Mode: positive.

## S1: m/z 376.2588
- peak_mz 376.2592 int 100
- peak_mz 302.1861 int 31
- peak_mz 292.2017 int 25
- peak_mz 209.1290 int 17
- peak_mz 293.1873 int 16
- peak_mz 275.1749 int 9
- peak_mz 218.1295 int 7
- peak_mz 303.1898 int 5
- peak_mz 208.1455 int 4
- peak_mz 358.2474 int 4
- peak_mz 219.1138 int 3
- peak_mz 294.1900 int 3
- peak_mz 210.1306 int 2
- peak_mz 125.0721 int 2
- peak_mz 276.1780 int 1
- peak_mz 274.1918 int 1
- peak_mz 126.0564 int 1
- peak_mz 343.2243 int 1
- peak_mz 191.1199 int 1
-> The ion is C21H34N3O3+. Class: Benzene and substituted derivatives. Retention time: 5.2 min.
Fragment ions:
376.2592 C21H34N3O3+ precursor
302.1861 C17H24N3O2+
293.1873 C16H25N2O3+
292.2017 C16H26N3O2+
275.1749 C16H23N2O2+
219.1138 C12H15N2O2+
218.1295 C12H16N3O+
209.1290 C11H17N2O2+
208.1455 C11H18N3O+
125.0721 C6H9N2O+

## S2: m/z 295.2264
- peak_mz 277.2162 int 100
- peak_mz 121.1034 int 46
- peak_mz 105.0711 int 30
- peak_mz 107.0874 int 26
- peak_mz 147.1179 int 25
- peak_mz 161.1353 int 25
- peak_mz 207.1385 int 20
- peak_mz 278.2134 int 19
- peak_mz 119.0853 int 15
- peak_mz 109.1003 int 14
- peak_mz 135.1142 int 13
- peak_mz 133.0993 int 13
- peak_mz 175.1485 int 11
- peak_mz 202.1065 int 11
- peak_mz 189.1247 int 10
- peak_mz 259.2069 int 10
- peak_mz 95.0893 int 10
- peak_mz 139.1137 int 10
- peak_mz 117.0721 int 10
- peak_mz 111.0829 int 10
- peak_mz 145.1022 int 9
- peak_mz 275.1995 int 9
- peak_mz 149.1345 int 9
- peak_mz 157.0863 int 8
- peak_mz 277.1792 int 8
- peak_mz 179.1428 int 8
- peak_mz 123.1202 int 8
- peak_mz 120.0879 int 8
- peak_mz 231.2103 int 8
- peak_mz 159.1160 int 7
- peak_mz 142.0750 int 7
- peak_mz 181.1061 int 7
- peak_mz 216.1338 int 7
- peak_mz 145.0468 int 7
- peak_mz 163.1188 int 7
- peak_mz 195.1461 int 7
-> The ion is C18H31O3+. Retention time: 5.2 min.
Fragment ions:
277.2162 C18H29O2+
259.2069 C18H27O+
231.2103 C17H27+
207.1385 C13H19O2+
179.1428 C12H19O+
175.1485 C13H19+
157.0863 C8H13O3+
147.1179 C11H15+
145.1022 C11H13+
119.0853 C9H11+
105.0711 C8H9+

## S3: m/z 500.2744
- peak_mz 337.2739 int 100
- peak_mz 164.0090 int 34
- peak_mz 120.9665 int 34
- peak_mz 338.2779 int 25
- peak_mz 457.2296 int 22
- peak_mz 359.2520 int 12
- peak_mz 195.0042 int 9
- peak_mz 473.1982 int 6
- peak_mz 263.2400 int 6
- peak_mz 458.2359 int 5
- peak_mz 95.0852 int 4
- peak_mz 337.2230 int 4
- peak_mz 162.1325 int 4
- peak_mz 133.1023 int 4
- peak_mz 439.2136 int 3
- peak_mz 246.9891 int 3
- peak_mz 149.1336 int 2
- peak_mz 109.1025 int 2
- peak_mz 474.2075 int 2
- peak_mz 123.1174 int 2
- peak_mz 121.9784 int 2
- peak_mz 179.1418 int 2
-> Lipid LPE 18:2 (C23H44NO7P, [M+Na]+); chains and positions are not fixed. Retention time: 5.7 min.
Fragment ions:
195.0042 C3H9NaO6P+
164.0090 C2H8NNaO4P+
95.0852 C7H11+

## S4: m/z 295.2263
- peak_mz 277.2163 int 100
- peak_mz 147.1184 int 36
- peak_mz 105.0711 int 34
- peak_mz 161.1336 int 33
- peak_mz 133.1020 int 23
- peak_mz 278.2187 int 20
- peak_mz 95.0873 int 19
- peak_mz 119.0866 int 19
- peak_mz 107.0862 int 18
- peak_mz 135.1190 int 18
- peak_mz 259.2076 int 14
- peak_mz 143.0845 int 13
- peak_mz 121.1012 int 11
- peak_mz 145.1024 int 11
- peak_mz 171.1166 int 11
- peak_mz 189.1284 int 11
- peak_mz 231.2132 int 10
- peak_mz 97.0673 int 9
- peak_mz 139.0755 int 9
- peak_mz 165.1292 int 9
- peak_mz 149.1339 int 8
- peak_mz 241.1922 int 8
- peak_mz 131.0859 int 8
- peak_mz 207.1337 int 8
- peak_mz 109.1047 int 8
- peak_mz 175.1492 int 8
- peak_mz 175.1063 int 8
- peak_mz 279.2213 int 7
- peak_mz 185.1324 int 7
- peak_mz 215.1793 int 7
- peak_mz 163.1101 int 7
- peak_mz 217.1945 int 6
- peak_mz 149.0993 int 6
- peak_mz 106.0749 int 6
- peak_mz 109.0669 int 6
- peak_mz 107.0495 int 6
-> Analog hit: FA 18:2;O | [M+H]+ | delta -2.0157 | -H2. Likely C18H30O3, observed as [M+H]+. The scaffold is a hypothesis. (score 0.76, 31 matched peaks). Retention time: 6.3 min.
Fragment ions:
277.2163 C18H29O2+
259.2076 C18H27O+
175.1492 C13H19+
161.1336 C12H17+
149.1339 C11H17+
147.1184 C11H15+
145.1024 C11H13+
139.0755 C8H11O2+
133.1020 C10H13+
131.0859 C10H11+
121.1012 C9H13+
119.0866 C9H11+
107.0862 C8H11+
105.0711 C8H9+

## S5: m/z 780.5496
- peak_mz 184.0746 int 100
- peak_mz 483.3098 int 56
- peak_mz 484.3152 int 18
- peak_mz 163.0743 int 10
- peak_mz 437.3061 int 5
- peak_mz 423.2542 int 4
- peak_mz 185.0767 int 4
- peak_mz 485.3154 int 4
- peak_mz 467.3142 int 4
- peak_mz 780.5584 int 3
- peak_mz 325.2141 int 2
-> PC 36:5, C44H78NO8P, [M+H]+; phosphatidylcholine by its class-specific fragments. Sum composition; the individual chains are not resolved. Retention time: 6.7 min.
Fragment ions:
780.5584 C44H79NO8P+ precursor
483.3098 C23H48O8P+
437.3061 C22H46O6P+
184.0746 C5H15NO4P+

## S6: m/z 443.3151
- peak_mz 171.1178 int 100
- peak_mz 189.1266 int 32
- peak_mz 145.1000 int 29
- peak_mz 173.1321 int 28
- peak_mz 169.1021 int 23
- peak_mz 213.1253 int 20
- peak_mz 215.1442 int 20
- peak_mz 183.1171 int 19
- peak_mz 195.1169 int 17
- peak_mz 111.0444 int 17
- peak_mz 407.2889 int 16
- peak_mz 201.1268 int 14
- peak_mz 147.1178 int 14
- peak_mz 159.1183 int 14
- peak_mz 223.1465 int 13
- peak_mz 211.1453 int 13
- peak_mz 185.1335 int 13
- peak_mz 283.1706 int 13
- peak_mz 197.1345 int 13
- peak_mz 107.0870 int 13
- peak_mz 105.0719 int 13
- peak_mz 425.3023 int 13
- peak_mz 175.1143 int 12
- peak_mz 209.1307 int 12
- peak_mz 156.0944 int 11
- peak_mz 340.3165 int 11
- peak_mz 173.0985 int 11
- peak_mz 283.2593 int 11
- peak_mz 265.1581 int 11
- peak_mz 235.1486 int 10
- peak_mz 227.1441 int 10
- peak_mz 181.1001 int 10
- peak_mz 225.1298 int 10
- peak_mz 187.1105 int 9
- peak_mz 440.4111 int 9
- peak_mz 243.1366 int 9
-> The ion is C28H43O4+. Retention time: 6.7 min.
Fragment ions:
283.1706 C19H23O2+
235.1486 C18H19+
227.1441 C16H19O+
215.1442 C15H19O+
201.1268 C14H17O+
197.1345 C15H17+
195.1169 C15H15+
185.1335 C14H17+
183.1171 C14H15+
173.1321 C13H17+
171.1178 C13H15+
169.1021 C13H13+
159.1183 C12H15+
156.0944 C12H12+•
147.1178 C11H15+
111.0444 C6H7O2+
107.0870 C8H11+

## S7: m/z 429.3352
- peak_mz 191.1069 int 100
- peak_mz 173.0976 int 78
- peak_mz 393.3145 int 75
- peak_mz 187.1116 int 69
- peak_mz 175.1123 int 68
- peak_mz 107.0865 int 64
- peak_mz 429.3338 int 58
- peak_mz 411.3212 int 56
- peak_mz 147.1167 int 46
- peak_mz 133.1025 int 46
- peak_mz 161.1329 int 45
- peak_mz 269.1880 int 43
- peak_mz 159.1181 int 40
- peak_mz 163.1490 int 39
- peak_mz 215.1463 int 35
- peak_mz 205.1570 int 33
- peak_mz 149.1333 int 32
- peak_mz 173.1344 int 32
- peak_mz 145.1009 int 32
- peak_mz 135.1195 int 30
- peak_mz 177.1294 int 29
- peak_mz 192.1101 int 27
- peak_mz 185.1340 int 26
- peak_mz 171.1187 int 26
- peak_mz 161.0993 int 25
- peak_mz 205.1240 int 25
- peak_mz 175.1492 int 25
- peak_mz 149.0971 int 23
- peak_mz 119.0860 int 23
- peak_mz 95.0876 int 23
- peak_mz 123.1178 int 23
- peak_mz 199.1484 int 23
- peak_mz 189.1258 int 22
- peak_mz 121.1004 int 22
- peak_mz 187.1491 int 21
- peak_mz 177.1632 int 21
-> C28H44O3, [M+H]+: Ergosterol peroxide or an isomer (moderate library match). CC(C)C(C)C=CC(C)C1CCC2C1(C)CCC1C23C=CC2(CC(O)CCC12C)OO3. Compound class: Lipids and lipid-like molecules / Steroids and steroid derivatives. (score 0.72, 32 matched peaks). Retention time: 8.1 min.
Fragment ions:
429.3338 C28H45O3+ precursor
393.3145 C28H41O+
191.1069 C12H15O2+
187.1491 C14H19+
187.1116 C13H15O+
175.1492 C13H19+
175.1123 C12H15O+
173.0976 C12H13O+
163.1490 C12H19+
159.1181 C12H15+
149.1333 C11H17+
149.0971 C10H13O+
147.1167 C11H15+
145.1009 C11H13+
133.1025 C10H13+
123.1178 C9H15+
119.0860 C9H11+
107.0865 C8H11+

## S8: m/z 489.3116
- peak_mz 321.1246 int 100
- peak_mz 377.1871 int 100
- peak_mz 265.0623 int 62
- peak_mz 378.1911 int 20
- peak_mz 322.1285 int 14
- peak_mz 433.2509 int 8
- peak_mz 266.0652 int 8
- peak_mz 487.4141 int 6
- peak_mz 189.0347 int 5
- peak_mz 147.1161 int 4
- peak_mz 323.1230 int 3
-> Likely formula C29H45O4P ([M+H]+, ion C29H46O4P+). Class: Organic phosphoric acids and derivatives. Retention time: 8.5 min.
Chance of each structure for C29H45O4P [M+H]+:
bis(2,4-ditert-butylphenyl) methyl phosphate, COP(=O)(Oc1ccc(C(C)(C)C)cc1C(C)(C)C)Oc1ccc(C(C)(C)C)cc1C(C)(C)C 30%
Cc1cc(C(C)(C)C)c(OP(=O)(O)Oc2ccc(C(C)(C)C)cc2C(C)(C)C)c(C(C)(C)C)c1 (in silico) 8%
something else 62%
Fragment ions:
433.2509 C25H38O4P+
377.1871 C21H30O4P+
321.1246 C17H22O4P+
265.0623 C13H14O4P+

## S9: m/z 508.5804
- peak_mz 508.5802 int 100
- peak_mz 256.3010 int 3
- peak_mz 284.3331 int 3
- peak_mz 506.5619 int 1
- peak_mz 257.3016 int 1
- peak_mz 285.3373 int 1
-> The ion is C35H74N+. Class: Organonitrogen compounds. Retention time: 8.6 min.
Chance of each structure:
N-hexadecyl-N-methyloctadecan-1-amine, CCCCCCCCCCCCCCCCCCN(C)CCCCCCCCCCCCCCCC as [M+H]+ 12%
dimethyl-octadecyl-pentadecylazanium, CCCCCCCCCCCCCCCCCC[N+](C)(C)CCCCCCCCCCCCCCC as [M]+ 10%
something else 78%
Fragment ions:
508.5802 C35H74N+ precursor
284.3331 C19H42N+
256.3010 C17H38N+

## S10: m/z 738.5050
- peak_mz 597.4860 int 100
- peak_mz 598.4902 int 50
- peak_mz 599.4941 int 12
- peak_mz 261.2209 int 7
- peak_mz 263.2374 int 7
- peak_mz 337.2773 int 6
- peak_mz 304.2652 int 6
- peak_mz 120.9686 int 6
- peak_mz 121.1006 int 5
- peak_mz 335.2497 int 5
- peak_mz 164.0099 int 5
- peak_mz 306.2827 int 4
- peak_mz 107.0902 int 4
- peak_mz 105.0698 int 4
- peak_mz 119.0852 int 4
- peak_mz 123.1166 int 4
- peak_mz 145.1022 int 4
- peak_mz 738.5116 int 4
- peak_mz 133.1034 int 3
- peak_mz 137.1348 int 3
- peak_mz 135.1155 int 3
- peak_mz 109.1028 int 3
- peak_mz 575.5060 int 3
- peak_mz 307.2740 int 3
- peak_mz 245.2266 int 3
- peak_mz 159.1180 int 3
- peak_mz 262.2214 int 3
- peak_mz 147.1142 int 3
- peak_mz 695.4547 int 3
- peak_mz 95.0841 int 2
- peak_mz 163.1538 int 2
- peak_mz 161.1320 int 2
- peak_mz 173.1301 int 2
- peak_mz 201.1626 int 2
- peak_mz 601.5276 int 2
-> PE 36:5, C41H72NO8P, [M+H]+; phosphatidylethanolamine by its class-specific fragments. Sum composition; the individual chains are not resolved. Retention time: 8.7 min.
Fragment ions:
738.5116 C41H73NO8P+ precursor
304.2652 C20H34NO+
263.2374 C18H31O+
261.2209 C18H29O+
121.1006 C9H13+
120.9686 C2H2O4P+
105.0698 C8H9+

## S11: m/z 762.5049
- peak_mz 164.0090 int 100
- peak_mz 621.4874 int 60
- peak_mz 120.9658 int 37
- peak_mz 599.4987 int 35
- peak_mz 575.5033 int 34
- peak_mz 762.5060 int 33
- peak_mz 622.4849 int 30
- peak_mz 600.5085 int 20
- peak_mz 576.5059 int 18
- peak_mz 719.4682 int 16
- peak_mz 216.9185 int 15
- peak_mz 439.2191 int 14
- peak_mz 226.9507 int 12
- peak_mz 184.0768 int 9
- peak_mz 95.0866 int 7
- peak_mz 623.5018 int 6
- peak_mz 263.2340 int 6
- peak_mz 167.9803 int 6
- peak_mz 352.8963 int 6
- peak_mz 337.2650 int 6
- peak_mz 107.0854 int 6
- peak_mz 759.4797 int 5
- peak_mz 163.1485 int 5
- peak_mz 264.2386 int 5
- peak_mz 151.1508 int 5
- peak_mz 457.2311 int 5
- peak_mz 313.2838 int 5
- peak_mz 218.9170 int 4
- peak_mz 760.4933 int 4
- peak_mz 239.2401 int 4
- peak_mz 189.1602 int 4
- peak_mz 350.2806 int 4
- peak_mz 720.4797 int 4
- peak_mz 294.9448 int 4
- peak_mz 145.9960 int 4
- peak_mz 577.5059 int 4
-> The ion is C41H74NNaO8P+. Class: Glycerophospholipids. Retention time: 12.2 min.
Fragment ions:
762.5060 C41H74NNaO8P+ precursor
719.4682 C39H69NaO8P+
621.4874 C39H66NaO4+
457.2311 C21H39NaO7P+
263.2340 C16H32NaO+
184.0768 C12H10NO+
164.0090 C2H8NNaO4P+
163.1485 C12H19+
107.0854 C8H11+
95.0866 C7H11+

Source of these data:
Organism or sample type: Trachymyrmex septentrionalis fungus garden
Acquired on: maXis
Extract: dichloromethane:methanol 2:1
Material: fungus garden
Method: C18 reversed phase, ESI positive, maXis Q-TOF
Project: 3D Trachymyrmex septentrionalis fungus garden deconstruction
